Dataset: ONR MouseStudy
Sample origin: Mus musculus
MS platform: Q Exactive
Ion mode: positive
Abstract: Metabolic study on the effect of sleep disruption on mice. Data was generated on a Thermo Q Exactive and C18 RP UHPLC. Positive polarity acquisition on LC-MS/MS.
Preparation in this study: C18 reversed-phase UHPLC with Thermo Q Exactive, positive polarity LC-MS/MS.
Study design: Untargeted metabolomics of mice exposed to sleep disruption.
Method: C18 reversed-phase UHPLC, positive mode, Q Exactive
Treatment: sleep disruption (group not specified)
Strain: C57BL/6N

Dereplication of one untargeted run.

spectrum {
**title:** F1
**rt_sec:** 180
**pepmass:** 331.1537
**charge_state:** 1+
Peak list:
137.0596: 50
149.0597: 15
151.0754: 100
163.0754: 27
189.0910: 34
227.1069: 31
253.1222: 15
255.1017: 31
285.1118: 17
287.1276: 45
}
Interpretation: Precursor ion composition C19H23O5+; no structure assigned.
Peak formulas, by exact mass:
- m/z 287.1276 C17H19O4+ (loss of C2H4O)
- m/z 285.1118 C17H17O4+ (loss of C2H6O)
- m/z 255.1017 C16H15O3+ (loss of C3H8O2)
- m/z 253.1222 C17H17O2+ (loss of C2H6O3)
- m/z 227.1069 C15H15O2+
- m/z 189.0910 C12H13O2+
- m/z 163.0754 C10H11O2+
- m/z 151.0754 C9H11O2+
- m/z 149.0597 C9H9O2+
- m/z 137.0596 C8H9O2+

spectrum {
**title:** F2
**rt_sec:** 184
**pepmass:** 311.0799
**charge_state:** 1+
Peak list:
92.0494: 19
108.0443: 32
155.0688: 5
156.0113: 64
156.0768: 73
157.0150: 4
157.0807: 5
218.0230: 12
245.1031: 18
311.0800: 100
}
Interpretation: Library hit: Sulfadimethoxine; C12H14N4O4S; [M+H]+; COc1cc(NS(=O)(=O)c2ccc(N)cc2)nc(OC)n1. Alternative with the same formula: Sulfadoxine (COc1ncnc(NS(=O)(=O)c2ccc(N)cc2)c1OC). Compound class: Benzene and substituted derivatives.
Peak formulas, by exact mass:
- m/z 311.0800 C12H15N4O4S+ (precursor)
- m/z 245.1031 C12H13N4O2+ (loss of H2O2S)
- m/z 218.0230 C6H8N3O4S+ (loss of C6H7N)
- m/z 156.0768 C6H10N3O2+
- m/z 156.0113 C6H6NO2S+
- m/z 108.0443 C6H6NO+
- m/z 92.0494 C6H6N+

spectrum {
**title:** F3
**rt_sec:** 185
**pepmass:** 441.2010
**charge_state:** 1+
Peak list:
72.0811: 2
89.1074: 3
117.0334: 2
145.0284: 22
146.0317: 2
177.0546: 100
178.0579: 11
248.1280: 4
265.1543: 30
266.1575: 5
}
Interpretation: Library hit: Diferuloyl putrescine; C24H28N2O6; [M+H]+; COc1cc(C=CC(=O)NCCCCNC(=O)C=Cc2ccc(O)c(OC)c2)ccc1O. Belongs to Phenols.
Peak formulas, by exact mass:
- m/z 265.1543 C14H21N2O3+ (piece *NCCCCNC(=O)C=Cc1ccc(O)c(OC)c1)
- m/z 248.1280 C14H18NO3+ (piece *CCCCNC(=O)C=Cc1ccc(O)c(OC)c1)
- m/z 177.0546 C10H9O3+ feruloyl acylium
- m/z 145.0284 C9H5O2+
- m/z 117.0334 C8H5O+

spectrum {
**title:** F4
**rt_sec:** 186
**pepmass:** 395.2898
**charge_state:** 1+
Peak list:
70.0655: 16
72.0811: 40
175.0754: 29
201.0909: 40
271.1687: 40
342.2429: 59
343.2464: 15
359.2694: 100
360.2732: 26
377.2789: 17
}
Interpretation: Likely formula C22H38N2O4 ([M+H]+, ion C22H39N2O4+). (p = 0.92).
Peak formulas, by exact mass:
- m/z 377.2789 C22H37N2O3+ (loss of H2O)
- m/z 359.2694 C22H35N2O2+ (loss of 2 H2O)
- m/z 342.2429 C22H32NO2+ (loss of 2 H2O + NH3)
- m/z 201.0909 C13H13O2+
- m/z 175.0754 C11H11O2+
- m/z 72.0811 C4H10N+
- m/z 70.0655 C4H8N+

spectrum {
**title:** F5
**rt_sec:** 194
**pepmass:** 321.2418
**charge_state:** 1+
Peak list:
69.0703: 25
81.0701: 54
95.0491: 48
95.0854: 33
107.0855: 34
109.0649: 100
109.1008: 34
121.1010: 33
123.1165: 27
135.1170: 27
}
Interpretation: Likely formula C20H32O3 ([M+H]+, ion C20H33O3+). (p = 0.80).
Peak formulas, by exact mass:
- m/z 135.1170 C10H15+
- m/z 123.1165 C9H15+
- m/z 121.1010 C9H13+
- m/z 109.1008 C8H13+
- m/z 109.0649 C7H9O+
- m/z 107.0855 C8H11+
- m/z 95.0854 C7H11+
- m/z 95.0491 C6H7O+
- m/z 81.0701 C6H9+
- m/z 69.0703 C5H9+

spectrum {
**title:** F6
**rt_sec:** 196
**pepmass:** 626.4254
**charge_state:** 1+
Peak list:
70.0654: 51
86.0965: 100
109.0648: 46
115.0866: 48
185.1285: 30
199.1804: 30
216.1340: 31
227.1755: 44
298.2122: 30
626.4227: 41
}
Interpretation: Likely formula C30H55N7O7 ([M+H]+, ion C30H56N7O7+). Class: Carboxylic acids and derivatives. (p = 0.94).
Peak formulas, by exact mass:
- m/z 626.4227 C30H56N7O7+ (precursor)
- m/z 298.2122 C15H28N3O3+
- m/z 227.1755 C12H23N2O2+
- m/z 216.1340 C9H18N3O3+
- m/z 199.1804 C11H23N2O+
- m/z 185.1285 C9H17N2O2+
- m/z 115.0866 C5H11N2O+
- m/z 109.0648 C7H9O+
- m/z 86.0965 C5H12N+
- m/z 70.0654 C4H8N+

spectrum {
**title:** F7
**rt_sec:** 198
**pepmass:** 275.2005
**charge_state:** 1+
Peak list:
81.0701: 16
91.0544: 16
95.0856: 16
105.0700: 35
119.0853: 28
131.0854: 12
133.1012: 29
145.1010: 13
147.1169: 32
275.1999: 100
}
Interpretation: Composition C18H27O2+; not identified further. Class: Fatty Acyls. (p = 1.00).
Peak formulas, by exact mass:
- m/z 275.1999 C18H27O2+ (precursor)
- m/z 147.1169 C11H15+
- m/z 145.1010 C11H13+
- m/z 133.1012 C10H13+
- m/z 131.0854 C10H11+
- m/z 119.0853 C9H11+
- m/z 105.0700 C8H9+
- m/z 95.0856 C7H11+
- m/z 91.0544 C7H7+
- m/z 81.0701 C6H9+

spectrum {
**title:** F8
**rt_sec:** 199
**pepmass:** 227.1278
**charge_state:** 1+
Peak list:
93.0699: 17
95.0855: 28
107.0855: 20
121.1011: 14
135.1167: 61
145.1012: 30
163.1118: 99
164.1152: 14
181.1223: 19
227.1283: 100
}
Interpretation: Likely formula C12H18O4 ([M+H]+, ion C12H19O4+). (p = 0.92).
Peak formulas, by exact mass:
- m/z 227.1283 C12H19O4+ (precursor)
- m/z 181.1223 C11H17O2+ (loss of CH2O2)
- m/z 163.1118 C11H15O+ (loss of CH2O2 + H2O)
- m/z 145.1012 C11H13+ (loss of CH6O4)
- m/z 135.1167 C10H15+ (loss of C2H4O4)
- m/z 121.1011 C9H13+
- m/z 107.0855 C8H11+
- m/z 95.0855 C7H11+
- m/z 93.0699 C7H9+

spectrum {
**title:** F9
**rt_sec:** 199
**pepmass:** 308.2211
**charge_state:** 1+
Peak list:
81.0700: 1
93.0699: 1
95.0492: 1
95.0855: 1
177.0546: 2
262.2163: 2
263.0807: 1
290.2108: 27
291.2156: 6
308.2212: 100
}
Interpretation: Composition C18H30NO3+; not identified further. (p = 0.99).
Peak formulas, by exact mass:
- m/z 308.2212 C18H30NO3+ (precursor)
- m/z 290.2108 C18H28NO2+ (loss of H2O)
- m/z 262.2163 C17H28NO+ (loss of CH2O2)
- m/z 93.0699 C7H9+

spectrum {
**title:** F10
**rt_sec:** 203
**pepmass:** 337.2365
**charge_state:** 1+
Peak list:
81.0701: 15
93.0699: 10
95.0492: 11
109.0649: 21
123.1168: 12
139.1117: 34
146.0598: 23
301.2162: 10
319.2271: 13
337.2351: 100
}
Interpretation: Composition C20H33O4+; not identified further. (p = 1.00).
Peak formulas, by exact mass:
- m/z 337.2351 C20H33O4+ (precursor)
- m/z 319.2271 C20H31O3+ (loss of H2O)
- m/z 301.2162 C20H29O2+ (loss of 2 H2O)
- m/z 139.1117 C9H15O+
- m/z 123.1168 C9H15+
- m/z 109.0649 C7H9O+
- m/z 95.0492 C6H7O+
- m/z 93.0699 C7H9+
- m/z 81.0701 C6H9+

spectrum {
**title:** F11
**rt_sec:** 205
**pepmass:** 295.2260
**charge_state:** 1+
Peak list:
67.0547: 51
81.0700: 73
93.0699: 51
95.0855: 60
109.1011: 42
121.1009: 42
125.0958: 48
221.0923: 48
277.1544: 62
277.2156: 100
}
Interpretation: Composition C18H31O3+; not identified further. (p = 1.00).
Peak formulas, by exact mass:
- m/z 277.2156 C18H29O2+ (loss of H2O)
- m/z 125.0958 C8H13O+
- m/z 121.1009 C9H13+
- m/z 109.1011 C8H13+
- m/z 95.0855 C7H11+
- m/z 93.0699 C7H9+
- m/z 81.0700 C6H9+
- m/z 67.0547 C5H7+

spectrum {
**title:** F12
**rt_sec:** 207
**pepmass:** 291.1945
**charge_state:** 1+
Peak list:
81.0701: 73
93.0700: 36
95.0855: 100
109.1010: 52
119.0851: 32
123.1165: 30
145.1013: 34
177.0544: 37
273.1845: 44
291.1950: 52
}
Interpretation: Composition C18H27O3+; not identified further. (p = 0.99).
Peak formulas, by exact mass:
- m/z 291.1950 C18H27O3+ (precursor)
- m/z 273.1845 C18H25O2+ (loss of H2O)
- m/z 177.0544 C10H9O3+
- m/z 145.1013 C11H13+
- m/z 123.1165 C9H15+
- m/z 119.0851 C9H11+
- m/z 109.1010 C8H13+
- m/z 95.0855 C7H11+
- m/z 93.0700 C7H9+
- m/z 81.0701 C6H9+

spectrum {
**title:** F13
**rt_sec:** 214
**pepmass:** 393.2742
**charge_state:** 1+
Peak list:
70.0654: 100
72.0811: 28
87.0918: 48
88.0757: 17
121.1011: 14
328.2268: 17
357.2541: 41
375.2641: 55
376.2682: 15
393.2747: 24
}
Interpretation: Likely formula C22H36N2O4 ([M+H]+, ion C22H37N2O4+). (p = 0.84).
Peak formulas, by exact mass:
- m/z 393.2747 C22H37N2O4+ (precursor)
- m/z 375.2641 C22H35N2O3+ (loss of H2O)
- m/z 357.2541 C22H33N2O2+ (loss of 2 H2O)
- m/z 328.2268 C21H30NO2+ (loss of CH7NO2)
- m/z 121.1011 C9H13+
- m/z 88.0757 C4H10NO+
- m/z 87.0918 C4H11N2+
- m/z 72.0811 C4H10N+
- m/z 70.0654 C4H8N+

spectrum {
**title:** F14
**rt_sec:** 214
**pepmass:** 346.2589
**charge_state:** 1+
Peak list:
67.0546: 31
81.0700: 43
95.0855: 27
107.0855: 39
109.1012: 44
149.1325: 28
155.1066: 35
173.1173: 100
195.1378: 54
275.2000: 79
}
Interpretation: Likely formula C18H32O5 ([M+NH4]+, ion C18H36NO5+). Class: Fatty Acyls. (p = 0.99).
Peak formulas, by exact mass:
- m/z 275.2000 C18H27O2+ (loss of H9NO3)
- m/z 173.1173 C9H17O3+
- m/z 155.1066 C9H15O2+
- m/z 149.1325 C11H17+
- m/z 109.1012 C8H13+
- m/z 107.0855 C8H11+
- m/z 95.0855 C7H11+
- m/z 81.0700 C6H9+
- m/z 67.0546 C5H7+

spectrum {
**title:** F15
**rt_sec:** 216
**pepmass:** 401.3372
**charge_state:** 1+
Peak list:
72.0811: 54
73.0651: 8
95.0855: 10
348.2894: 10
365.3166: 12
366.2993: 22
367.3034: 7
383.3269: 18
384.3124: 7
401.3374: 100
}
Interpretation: Likely formula C22H44N2O4 ([M+H]+, ion C22H45N2O4+). (p = 0.97).
Peak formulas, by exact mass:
- m/z 401.3374 C22H45N2O4+ (precursor)
- m/z 384.3124 C22H42NO4+ (loss of NH3)
- m/z 383.3269 C22H43N2O3+ (loss of H2O)
- m/z 366.2993 C22H40NO3+ (loss of H2O + NH3)
- m/z 365.3166 C22H41N2O2+ (loss of 2 H2O)
- m/z 348.2894 C22H38NO2+ (loss of 2 H2O + NH3)
- m/z 95.0855 C7H11+
- m/z 73.0651 C4H9O+
- m/z 72.0811 C4H10N+

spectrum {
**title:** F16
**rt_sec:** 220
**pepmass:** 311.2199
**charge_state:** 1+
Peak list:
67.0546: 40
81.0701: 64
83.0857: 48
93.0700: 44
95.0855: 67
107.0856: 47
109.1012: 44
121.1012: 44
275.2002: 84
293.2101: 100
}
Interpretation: Composition C18H31O4+; not identified further. (p = 1.00).
Peak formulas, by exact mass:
- m/z 293.2101 C18H29O3+ (loss of H2O)
- m/z 275.2002 C18H27O2+ (loss of 2 H2O)
- m/z 121.1012 C9H13+
- m/z 109.1012 C8H13+
- m/z 107.0856 C8H11+
- m/z 95.0855 C7H11+
- m/z 93.0700 C7H9+
- m/z 83.0857 C6H11+
- m/z 81.0701 C6H9+
- m/z 67.0546 C5H7+

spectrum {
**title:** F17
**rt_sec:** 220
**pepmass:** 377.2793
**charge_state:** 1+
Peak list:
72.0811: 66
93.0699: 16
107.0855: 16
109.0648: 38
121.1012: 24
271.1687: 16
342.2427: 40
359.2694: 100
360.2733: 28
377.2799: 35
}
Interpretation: Likely formula C22H36N2O3 ([M+H]+, ion C22H37N2O3+). (p = 0.94).
Peak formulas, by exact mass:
- m/z 377.2799 C22H37N2O3+ (precursor)
- m/z 359.2694 C22H35N2O2+ (loss of H2O)
- m/z 342.2427 C22H32NO2+ (loss of H2O + NH3)
- m/z 121.1012 C9H13+
- m/z 109.0648 C7H9O+
- m/z 107.0855 C8H11+
- m/z 93.0699 C7H9+
- m/z 72.0811 C4H10N+

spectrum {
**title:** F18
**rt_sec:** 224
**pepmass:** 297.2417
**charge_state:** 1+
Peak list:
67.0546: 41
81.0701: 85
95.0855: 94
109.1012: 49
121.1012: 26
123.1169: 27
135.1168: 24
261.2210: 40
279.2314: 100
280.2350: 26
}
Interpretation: Composition C18H33O3+; not identified further. (p = 1.00).
Peak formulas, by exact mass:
- m/z 279.2314 C18H31O2+ (loss of H2O)
- m/z 261.2210 C18H29O+ (loss of 2 H2O)
- m/z 135.1168 C10H15+
- m/z 123.1169 C9H15+
- m/z 121.1012 C9H13+
- m/z 109.1012 C8H13+
- m/z 95.0855 C7H11+
- m/z 81.0701 C6H9+
- m/z 67.0546 C5H7+

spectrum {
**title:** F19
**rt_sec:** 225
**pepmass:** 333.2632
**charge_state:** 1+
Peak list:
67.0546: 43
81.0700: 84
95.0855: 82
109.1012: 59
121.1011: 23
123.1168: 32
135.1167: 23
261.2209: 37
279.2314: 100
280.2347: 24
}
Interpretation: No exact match. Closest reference: 13,14-dihydro Prostaglandin F1-alpha, CCCCCC(O)CCC1C(O)CC(O)C1CCCCCCC(=O)O ([M+H]+ 359.2792), shifted by -26.0157 (-C2H2). (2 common, 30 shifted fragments) Formula C18H36O5, [M+H]+. Reads as C2H2 fewer. The link is tentative.
Peak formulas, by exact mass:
- m/z 279.2314 C18H31O2+ (loss of 3 H2O)
- m/z 261.2209 C18H29O+ (loss of H8O4)
- m/z 135.1167 C10H15+
- m/z 123.1168 C9H15+
- m/z 121.1011 C9H13+
- m/z 109.1012 C8H13+
- m/z 95.0855 C7H11+
- m/z 81.0700 C6H9+
- m/z 67.0546 C5H7+

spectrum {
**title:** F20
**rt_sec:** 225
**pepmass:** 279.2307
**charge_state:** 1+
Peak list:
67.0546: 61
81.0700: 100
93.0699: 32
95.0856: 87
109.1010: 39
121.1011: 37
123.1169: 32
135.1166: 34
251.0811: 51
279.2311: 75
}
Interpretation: Composition C18H31O2+; not identified further. Class: Fatty Acyls. (p = 1.00).
Peak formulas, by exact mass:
- m/z 279.2311 C18H31O2+ (precursor)
- m/z 135.1166 C10H15+
- m/z 123.1169 C9H15+
- m/z 121.1011 C9H13+
- m/z 109.1010 C8H13+
- m/z 95.0856 C7H11+
- m/z 93.0699 C7H9+
- m/z 81.0700 C6H9+
- m/z 67.0546 C5H7+

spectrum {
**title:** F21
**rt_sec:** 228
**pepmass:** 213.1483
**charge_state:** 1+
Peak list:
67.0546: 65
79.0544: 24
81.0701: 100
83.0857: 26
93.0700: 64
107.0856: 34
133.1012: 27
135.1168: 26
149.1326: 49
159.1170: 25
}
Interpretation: Composition C12H21O3+; not identified further. (p = 1.00).
Peak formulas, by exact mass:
- m/z 159.1170 C12H15+ (loss of 3 H2O)
- m/z 149.1326 C11H17+ (loss of CH2O2 + H2O)
- m/z 135.1168 C10H15+ (loss of C2H6O3)
- m/z 133.1012 C10H13+ (loss of C2H8O3)
- m/z 107.0856 C8H11+
- m/z 93.0700 C7H9+
- m/z 83.0857 C6H11+
- m/z 81.0701 C6H9+
- m/z 79.0544 C6H7+
- m/z 67.0546 C5H7+

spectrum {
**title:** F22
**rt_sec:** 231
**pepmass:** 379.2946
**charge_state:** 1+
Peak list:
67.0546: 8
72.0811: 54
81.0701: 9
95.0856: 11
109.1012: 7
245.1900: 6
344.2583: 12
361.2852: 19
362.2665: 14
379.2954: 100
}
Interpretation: Likely formula C22H38N2O3 ([M+H]+, ion C22H39N2O3+). (p = 0.84).
Peak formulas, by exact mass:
- m/z 379.2954 C22H39N2O3+ (precursor)
- m/z 361.2852 C22H37N2O2+ (loss of H2O)
- m/z 344.2583 C22H34NO2+ (loss of H2O + NH3)
- m/z 245.1900 C17H25O+
- m/z 109.1012 C8H13+
- m/z 95.0856 C7H11+
- m/z 81.0701 C6H9+
- m/z 72.0811 C4H10N+
- m/z 67.0546 C5H7+

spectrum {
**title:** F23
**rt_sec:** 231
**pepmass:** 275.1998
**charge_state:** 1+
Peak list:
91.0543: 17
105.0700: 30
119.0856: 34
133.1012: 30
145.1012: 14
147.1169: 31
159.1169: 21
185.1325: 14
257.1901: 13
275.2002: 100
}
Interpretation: Composition C18H27O2+; not identified further. Class: Fatty Acyls. (p = 1.00).
Peak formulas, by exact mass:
- m/z 275.2002 C18H27O2+ (precursor)
- m/z 257.1901 C18H25O+ (loss of H2O)
- m/z 185.1325 C14H17+ (loss of C4H10O2)
- m/z 159.1169 C12H15+
- m/z 147.1169 C11H15+
- m/z 145.1012 C11H13+
- m/z 133.1012 C10H13+
- m/z 119.0856 C9H11+
- m/z 105.0700 C8H9+
- m/z 91.0543 C7H7+

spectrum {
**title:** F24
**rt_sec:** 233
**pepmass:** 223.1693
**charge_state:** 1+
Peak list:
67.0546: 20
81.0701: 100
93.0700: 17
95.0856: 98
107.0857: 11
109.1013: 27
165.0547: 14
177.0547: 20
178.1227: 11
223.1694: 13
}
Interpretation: Composition C14H23O2+; not identified further. (p = 1.00).
Peak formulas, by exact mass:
- m/z 223.1694 C14H23O2+ (precursor)
- m/z 109.1013 C8H13+
- m/z 107.0857 C8H11+
- m/z 95.0856 C7H11+
- m/z 93.0700 C7H9+
- m/z 81.0701 C6H9+
- m/z 67.0546 C5H7+

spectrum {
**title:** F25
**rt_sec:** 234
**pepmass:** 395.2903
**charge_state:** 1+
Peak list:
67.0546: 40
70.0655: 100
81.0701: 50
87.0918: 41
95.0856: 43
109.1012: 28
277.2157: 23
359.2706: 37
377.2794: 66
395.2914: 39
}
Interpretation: Composition C22H39N2O4+; not identified further. (p = 0.99).
Peak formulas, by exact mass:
- m/z 395.2914 C22H39N2O4+ (precursor)
- m/z 377.2794 C22H37N2O3+ (loss of H2O)
- m/z 359.2706 C22H35N2O2+ (loss of 2 H2O)
- m/z 277.2157 C18H29O2+
- m/z 109.1012 C8H13+
- m/z 95.0856 C7H11+
- m/z 87.0918 C4H11N2+
- m/z 81.0701 C6H9+
- m/z 70.0655 C4H8N+
- m/z 67.0546 C5H7+

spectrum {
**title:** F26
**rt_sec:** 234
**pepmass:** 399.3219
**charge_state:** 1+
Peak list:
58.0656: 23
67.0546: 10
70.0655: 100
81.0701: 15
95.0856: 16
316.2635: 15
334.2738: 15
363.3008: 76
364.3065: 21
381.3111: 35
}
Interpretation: Likely formula C22H42N2O4 ([M+H]+, ion C22H43N2O4+). (p = 0.92).
Peak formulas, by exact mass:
- m/z 381.3111 C22H41N2O3+ (loss of H2O)
- m/z 363.3008 C22H39N2O2+ (loss of 2 H2O)
- m/z 334.2738 C21H36NO2+ (loss of CH7NO2)
- m/z 316.2635 C21H34NO+ (loss of CH9NO3)
- m/z 95.0856 C7H11+
- m/z 81.0701 C6H9+
- m/z 70.0655 C4H8N+
- m/z 67.0546 C5H7+
- m/z 58.0656 C3H8N+

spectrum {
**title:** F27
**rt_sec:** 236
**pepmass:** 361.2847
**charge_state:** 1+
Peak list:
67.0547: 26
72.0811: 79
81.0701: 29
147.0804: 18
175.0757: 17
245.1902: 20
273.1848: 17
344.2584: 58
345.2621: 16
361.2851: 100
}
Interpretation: Composition C22H37N2O2+; not identified further. (p = 0.99).
Peak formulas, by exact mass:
- m/z 361.2851 C22H37N2O2+ (precursor)
- m/z 344.2584 C22H34NO2+ (loss of NH3)
- m/z 273.1848 C18H25O2+ (loss of C4H12N2)
- m/z 245.1902 C17H25O+
- m/z 175.0757 C11H11O2+
- m/z 147.0804 C10H11O+
- m/z 81.0701 C6H9+
- m/z 72.0811 C4H10N+
- m/z 67.0547 C5H7+

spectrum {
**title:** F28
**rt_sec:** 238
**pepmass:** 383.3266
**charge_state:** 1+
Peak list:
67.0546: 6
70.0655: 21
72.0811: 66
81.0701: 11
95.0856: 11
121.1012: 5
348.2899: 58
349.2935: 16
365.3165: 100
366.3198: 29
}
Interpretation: Likely formula C22H42N2O3 ([M+H]+, ion C22H43N2O3+). (p = 0.97).
Peak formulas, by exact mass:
- m/z 365.3165 C22H41N2O2+ (loss of H2O)
- m/z 348.2899 C22H38NO2+ (loss of H2O + NH3)
- m/z 121.1012 C9H13+
- m/z 95.0856 C7H11+
- m/z 81.0701 C6H9+
- m/z 72.0811 C4H10N+
- m/z 70.0655 C4H8N+
- m/z 67.0546 C5H7+

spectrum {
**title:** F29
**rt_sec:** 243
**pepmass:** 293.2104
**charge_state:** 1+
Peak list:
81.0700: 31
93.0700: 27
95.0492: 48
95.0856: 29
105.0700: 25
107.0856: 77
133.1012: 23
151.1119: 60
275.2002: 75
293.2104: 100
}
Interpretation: Composition C18H29O3+; not identified further. Class: Fatty Acyls. (p = 1.00).
Peak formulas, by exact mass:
- m/z 293.2104 C18H29O3+ (precursor)
- m/z 275.2002 C18H27O2+ (loss of H2O)
- m/z 151.1119 C10H15O+
- m/z 133.1012 C10H13+
- m/z 107.0856 C8H11+
- m/z 105.0700 C8H9+
- m/z 95.0856 C7H11+
- m/z 95.0492 C6H7O+
- m/z 93.0700 C7H9+
- m/z 81.0700 C6H9+

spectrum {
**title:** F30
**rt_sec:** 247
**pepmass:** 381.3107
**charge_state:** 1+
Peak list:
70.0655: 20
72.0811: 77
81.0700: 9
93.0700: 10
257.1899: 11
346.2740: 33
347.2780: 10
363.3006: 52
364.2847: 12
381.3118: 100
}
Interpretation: Likely formula C22H40N2O3 ([M+H]+, ion C22H41N2O3+). (p = 0.87).
Possible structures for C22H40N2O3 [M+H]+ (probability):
- CCCCCC(O)C=CC1CCC(=O)C1CCCCC(=O)NCCCCN (in silico), p=0.10
- something else, p=0.90
Peak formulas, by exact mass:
- m/z 381.3118 C22H41N2O3+ (precursor)
- m/z 364.2847 C22H38NO3+ (loss of NH3)
- m/z 363.3006 C22H39N2O2+ (loss of H2O)
- m/z 346.2740 C22H36NO2+ (loss of H2O + NH3)
- m/z 93.0700 C7H9+
- m/z 81.0700 C6H9+
- m/z 72.0811 C4H10N+
- m/z 70.0655 C4H8N+
